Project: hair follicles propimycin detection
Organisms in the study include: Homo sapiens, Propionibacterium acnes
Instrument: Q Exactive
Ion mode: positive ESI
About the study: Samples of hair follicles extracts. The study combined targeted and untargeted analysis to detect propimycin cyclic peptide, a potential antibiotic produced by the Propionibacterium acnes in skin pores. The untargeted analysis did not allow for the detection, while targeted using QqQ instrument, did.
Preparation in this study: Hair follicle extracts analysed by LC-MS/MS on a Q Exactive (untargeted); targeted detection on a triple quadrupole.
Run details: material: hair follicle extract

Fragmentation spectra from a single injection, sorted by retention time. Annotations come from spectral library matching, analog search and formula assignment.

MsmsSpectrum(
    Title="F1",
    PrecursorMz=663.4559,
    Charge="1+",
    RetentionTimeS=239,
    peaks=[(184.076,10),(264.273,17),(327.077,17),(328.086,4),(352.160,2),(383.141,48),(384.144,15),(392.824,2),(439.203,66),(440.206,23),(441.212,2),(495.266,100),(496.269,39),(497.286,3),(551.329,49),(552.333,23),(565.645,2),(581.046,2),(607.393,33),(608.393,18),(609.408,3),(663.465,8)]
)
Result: [M+H]+ of Tris(2,4-di-tert-butylphenyl)phosphate (C42H63O4P); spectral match. CC(C)(C)c1ccc(OP(=O)(Oc2ccc(C(C)(C)C)cc2C(C)(C)C)Oc2ccc(C(C)(C)C)cc2C(C)(C)C)c(C(C)(C)C)c1. Compound class: Organic phosphoric acids and derivatives.
Peak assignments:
- 327.077 = C18H16O4P+
- 383.141 = C22H24O4P+
- 439.203 = C26H32O4P+
- 495.266 = C30H40O4P+
- 551.329 = C34H48O4P+
- 607.393 = C38H56O4P+ (loss of C4H8)

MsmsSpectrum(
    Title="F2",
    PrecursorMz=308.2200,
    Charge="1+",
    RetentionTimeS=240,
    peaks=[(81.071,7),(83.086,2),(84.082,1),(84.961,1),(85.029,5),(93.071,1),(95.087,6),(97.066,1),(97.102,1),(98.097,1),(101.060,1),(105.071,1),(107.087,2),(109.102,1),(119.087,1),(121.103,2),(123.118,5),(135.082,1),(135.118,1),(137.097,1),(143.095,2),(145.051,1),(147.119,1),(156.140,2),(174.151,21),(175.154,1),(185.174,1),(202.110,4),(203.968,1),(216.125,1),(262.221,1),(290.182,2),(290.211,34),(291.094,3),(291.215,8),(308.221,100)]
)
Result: Unassigned.

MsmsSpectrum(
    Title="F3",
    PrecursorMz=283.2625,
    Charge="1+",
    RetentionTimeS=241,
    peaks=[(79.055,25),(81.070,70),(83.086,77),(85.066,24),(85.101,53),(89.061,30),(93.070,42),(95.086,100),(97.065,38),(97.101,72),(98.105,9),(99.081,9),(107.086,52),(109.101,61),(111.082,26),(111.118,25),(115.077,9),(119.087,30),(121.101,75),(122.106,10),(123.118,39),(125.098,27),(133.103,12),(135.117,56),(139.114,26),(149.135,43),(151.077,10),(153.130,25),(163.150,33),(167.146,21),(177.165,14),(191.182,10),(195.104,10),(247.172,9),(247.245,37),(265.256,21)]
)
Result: Ion formula C18H35O2+; adduct and structure open.
Peak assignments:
- 79.055 = C6H7+
- 81.070 = C6H9+
- 83.086 = C6H11+
- 85.066 = C5H9O+
- 85.101 = C6H13+
- 93.070 = C7H9+
- 95.086 = C7H11+
- 97.065 = C6H9O+
- 97.101 = C7H13+
- 107.086 = C8H11+
- 109.101 = C8H13+

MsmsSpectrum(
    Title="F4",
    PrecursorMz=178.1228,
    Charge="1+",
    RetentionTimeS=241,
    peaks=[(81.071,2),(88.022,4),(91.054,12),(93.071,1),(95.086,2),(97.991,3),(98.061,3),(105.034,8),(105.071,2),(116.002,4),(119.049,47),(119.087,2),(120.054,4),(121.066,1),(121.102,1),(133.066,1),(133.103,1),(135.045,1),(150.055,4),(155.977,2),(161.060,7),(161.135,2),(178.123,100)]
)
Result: Ion formula C11H16NO+; adduct and structure open.
Peak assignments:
- 91.054 = C7H7+ (loss of C4H9NO)
- 95.086 = C7H11+ (loss of C4H5NO)
- 98.061 = C5H8NO+ (loss of C6H8)
- 105.034 = C7H5O+ (loss of C4H11N)
- 119.049 = C8H7O+ (loss of C3H9N)
- 178.123 = C11H16NO+ (precursor)

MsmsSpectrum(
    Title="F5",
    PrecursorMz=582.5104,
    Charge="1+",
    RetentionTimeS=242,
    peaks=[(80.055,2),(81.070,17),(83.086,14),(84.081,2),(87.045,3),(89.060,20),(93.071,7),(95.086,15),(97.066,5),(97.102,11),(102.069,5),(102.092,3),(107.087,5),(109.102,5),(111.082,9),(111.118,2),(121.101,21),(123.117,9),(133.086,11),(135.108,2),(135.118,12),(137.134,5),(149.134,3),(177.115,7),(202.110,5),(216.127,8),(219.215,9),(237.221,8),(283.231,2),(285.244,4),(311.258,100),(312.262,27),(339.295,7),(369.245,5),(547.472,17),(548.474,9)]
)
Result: Head-group and chain ions give diacylglycerol: DG 16:1_16:1, C35H64O5, [M+NH4]+. Chain lengths come from the fragments; sn-positions and double-bond positions are open.
Peak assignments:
- 81.070 = C6H9+
- 83.086 = C6H11+
- 95.086 = C7H11+
- 97.066 = C6H9O+
- 237.221 = C16H29O+
- 311.258 = C19H35O3+
- 547.472 = C35H63O4+ (loss of H2O + NH3)

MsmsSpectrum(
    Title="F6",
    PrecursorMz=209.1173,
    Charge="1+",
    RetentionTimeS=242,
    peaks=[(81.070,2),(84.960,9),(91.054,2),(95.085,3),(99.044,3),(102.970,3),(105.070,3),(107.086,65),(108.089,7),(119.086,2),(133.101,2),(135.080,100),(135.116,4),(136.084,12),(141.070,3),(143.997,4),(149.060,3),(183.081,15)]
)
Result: Ion formula C12H17O3+; adduct and structure open.
Peak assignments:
- 107.086 = C8H11+
- 135.080 = C9H11O+ (loss of C3H6O2)

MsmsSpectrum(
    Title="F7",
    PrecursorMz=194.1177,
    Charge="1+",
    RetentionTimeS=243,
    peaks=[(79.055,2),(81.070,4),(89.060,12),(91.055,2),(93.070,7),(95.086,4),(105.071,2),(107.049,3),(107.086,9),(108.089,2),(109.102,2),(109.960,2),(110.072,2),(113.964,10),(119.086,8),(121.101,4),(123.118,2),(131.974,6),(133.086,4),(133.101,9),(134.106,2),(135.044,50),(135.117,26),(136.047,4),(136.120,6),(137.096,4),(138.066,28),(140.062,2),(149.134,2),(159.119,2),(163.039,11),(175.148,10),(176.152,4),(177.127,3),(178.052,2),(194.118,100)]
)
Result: Ion formula C11H16NO2+; adduct and structure open.
Peak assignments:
- 81.070 = C6H9+
- 93.070 = C7H9+
- 95.086 = C7H11+ (loss of C4H5NO2)
- 107.049 = C7H7O+ (loss of C4H9NO)
- 107.086 = C8H11+ (loss of C3H5NO2)
- 119.086 = C9H11+ (loss of C2H5NO2)
- 133.101 = C10H13+ (loss of CH3NO2)
- 135.044 = C8H7O2+ (loss of C3H9N)
- 137.096 = C9H13O+ (loss of C2H3NO)
- 194.118 = C11H16NO2+ (precursor)

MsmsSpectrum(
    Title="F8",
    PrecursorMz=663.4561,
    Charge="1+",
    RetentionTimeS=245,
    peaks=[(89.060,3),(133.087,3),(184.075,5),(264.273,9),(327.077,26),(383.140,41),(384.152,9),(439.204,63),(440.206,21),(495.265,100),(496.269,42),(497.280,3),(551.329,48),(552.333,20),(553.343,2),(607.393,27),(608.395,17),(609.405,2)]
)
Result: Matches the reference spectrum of Tris(2,4-di-tert-butylphenyl)phosphate. Formula C42H63O4P, ion [M+H]+, structure CC(C)(C)c1ccc(OP(=O)(Oc2ccc(C(C)(C)C)cc2C(C)(C)C)Oc2ccc(C(C)(C)C)cc2C(C)(C)C)c(C(C)(C)C)c1.
Peak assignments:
- 327.077 = C18H16O4P+
- 383.140 = C22H24O4P+
- 439.204 = C26H32O4P+
- 495.265 = C30H40O4P+
- 551.329 = C34H48O4P+
- 607.393 = C38H56O4P+ (loss of C4H8)
- 608.395 = C38H57O4P+•
